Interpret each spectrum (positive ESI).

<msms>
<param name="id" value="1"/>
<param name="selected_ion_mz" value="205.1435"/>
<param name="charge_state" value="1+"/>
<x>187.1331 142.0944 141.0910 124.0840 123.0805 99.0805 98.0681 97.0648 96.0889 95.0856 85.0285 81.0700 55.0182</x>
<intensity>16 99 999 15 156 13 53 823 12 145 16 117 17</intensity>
<annotation>"" "" "C8H13O2+ (loss of C2H8O2)" "" "" "" "" "C6H9O+" "" "C7H11+" "" "C6H9+" ""</annotation>
</msms>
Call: C10H21O4+; most likely C10H20O4 as [M+H]+. No structure assigned. Retention 120 s.

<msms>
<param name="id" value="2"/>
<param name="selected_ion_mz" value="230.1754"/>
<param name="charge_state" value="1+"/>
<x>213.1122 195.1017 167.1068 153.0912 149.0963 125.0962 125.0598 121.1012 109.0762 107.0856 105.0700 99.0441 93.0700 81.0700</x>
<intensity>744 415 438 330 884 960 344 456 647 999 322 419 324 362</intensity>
<annotation>"" "" "C10H15O2+ (loss of C2H9NO)" "C9H13O2+ (loss of C3H11NO)" "C10H13O+ (loss of C2H11NO2)" "" "C7H9O2+" "C9H13+" "" "C8H11+" "C8H9+" "C5H7O2+" "C7H9+" "C6H9+"</annotation>
</msms>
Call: Ion formula C12H24NO3+; adduct and structure open. Retention 121 s.

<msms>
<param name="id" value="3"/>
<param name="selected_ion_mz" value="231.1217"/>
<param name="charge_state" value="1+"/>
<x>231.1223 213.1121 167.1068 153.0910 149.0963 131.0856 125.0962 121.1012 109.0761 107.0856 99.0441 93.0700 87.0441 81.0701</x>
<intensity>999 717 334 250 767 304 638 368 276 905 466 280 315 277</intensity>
<annotation>"precursor" "C11H17O4+ (loss of H2O)" "C10H15O2+ (loss of CH2O2 + H2O)" "C9H13O2+ (loss of C2H6O3)" "C10H13O+ (loss of CH6O4)" "C10H11+" "" "C9H13+" "" "C8H11+" "C5H7O2+" "C7H9+" "C4H7O2+" "C6H9+"</annotation>
</msms>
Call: Formula only (level 4): C11H18O5, [M+H]+. Retention 122 s.

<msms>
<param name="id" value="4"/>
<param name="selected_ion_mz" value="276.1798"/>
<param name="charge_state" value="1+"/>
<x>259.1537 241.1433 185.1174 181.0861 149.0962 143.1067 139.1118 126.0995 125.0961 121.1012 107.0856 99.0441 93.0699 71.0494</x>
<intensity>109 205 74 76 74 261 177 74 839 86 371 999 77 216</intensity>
<annotation>"C13H23O5+ (loss of NH3)" "C13H21O4+ (loss of H2O + NH3)" "C10H17O3+ (loss of C3H9NO2)" "C10H13O3+ (loss of C3H13NO2)" "C10H13O+" "C8H15O2+" "C9H15O+" "" "" "C9H13+" "C8H11+" "C5H7O2+" "C7H9+" "C4H7O+"</annotation>
</msms>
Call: Ion formula C13H26NO5+; adduct and structure open. Retention 122 s.

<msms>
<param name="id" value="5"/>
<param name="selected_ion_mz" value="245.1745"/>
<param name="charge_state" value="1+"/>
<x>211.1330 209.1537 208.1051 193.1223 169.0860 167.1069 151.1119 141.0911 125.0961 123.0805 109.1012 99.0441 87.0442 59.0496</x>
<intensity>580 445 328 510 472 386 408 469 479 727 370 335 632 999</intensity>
<annotation>"C12H19O3+ (loss of CH6O)" "C13H21O2+ (loss of 2 H2O)" "" "C12H17O2+ (loss of CH8O2)" "" "C10H15O2+ (loss of C3H10O2)" "C10H15O+ (loss of C3H10O3)" "C8H13O2+" "" "" "C8H13+" "C5H7O2+" "C4H7O2+" "C3H7O+"</annotation>
</msms>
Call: C13H25O4+; most likely C13H24O4 as [M+H]+. No structure assigned. Retention 123 s.

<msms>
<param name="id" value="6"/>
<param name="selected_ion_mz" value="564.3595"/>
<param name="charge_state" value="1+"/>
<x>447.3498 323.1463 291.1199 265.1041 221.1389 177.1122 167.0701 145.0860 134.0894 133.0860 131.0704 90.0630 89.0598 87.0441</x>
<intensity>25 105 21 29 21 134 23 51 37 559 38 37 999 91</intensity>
<annotation>"" "" "" "" "C10H21O5+" "C8H17O4+" "" "" "" "C6H13O3+" "C6H11O3+" "" "C4H9O2+" "C4H7O2+"</annotation>
</msms>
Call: Level 3: C24H50O13 | [M+NH4]+ | dodecaethylene glycol or isomer | C(COCCOCCOCCOCCOCCOCCOCCOCCOCCO)OCCOCCO. (Organic oxygen compounds / Organooxygen compounds). Retention 124 s.

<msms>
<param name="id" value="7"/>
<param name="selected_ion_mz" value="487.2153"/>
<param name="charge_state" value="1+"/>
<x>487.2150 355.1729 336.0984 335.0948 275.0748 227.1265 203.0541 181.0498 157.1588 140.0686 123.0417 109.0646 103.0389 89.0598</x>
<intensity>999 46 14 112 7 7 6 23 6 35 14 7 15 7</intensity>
<annotation>"precursor" "C16H28NaO7+" "" "C11H20NaO10+" "" "" "" "C9H9O4+" "C10H21O+" "" "C5H8NaO2+" "C7H9O+" "C4H7O3+" "C4H9O2+"</annotation>
</msms>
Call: C21H36NaO11+; most likely C21H36O11 as [M+Na]+. No structure assigned. Retention 124 s.

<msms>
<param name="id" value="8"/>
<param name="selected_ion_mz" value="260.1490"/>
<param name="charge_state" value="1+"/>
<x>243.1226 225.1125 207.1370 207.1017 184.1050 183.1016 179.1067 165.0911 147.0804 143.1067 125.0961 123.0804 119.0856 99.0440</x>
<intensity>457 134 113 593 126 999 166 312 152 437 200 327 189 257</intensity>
<annotation>"C12H19O5+ (loss of NH3)" "C12H17O4+ (loss of H2O + NH3)" "" "C12H15O3+ (loss of 2 H2O + NH3)" "" "C10H15O3+ (loss of C2H7NO2)" "C11H15O2+ (loss of CH7NO3)" "C10H13O2+ (loss of C2H9NO3)" "C10H11O+" "C8H15O2+" "" "" "C9H11+" "C5H7O2+"</annotation>
</msms>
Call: Ion formula C12H22NO5+; adduct and structure open. Retention 124 s.

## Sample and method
Organism: Homo sapiens
MS platform: Q Exactive
Study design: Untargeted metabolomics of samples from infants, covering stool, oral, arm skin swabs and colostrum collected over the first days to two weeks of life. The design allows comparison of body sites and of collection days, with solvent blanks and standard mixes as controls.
Time: day 7
Extract: ethanol-water (9:1)
Method: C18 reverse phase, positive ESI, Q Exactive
Material: oral cavity swab
